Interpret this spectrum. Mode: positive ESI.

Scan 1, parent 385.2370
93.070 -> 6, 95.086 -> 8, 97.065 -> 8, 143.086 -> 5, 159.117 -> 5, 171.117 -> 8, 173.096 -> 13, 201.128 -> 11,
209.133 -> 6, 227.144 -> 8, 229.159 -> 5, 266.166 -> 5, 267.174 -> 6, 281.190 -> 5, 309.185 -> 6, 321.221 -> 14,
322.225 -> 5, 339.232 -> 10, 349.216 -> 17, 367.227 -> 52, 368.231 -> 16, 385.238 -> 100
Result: Composition C24H33O4+; not identified further. Estimated probability 0.99. Eluted at 4.3 min.
Candidates for C24H32O4 [M+H]+, with the chance of each: 0.15 CC12CCC(=O)C=C1C1CC1C1C2CCC2(C)C1C1CC1C2(O)CCC(=O)O; 0.09 CC12CCC(=O)C=C1C=CC1C2CCC2(C)C1C1CCC1C2(O)CCC(=O)O; 0.04 CC(C=CC(=O)O)C1CCC2C3C=CC4=CC(=O)CCC4(C)C3CC(O)C12C (in silico); 0.04 CC12CCC(=O)CC1(O)C1CC1C1C2CCC2(C)C1C1CC1C21CCC(=O)O1; 0.03 CC(=O)C1(CCC(=O)O)CCC2C3C=CC4=CC(=O)CCC4(C)C3CCC21C; 0.65 something else

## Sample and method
Organism or sample type: Rattus norvegicus
Mass spectrometer: Q Exactive
Preparation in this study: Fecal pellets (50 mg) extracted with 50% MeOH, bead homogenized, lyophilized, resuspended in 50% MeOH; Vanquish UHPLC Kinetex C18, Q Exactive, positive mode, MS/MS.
This injection: material: feces
Data set: ONR RatStudy
Keywords: Sleep Deprivation
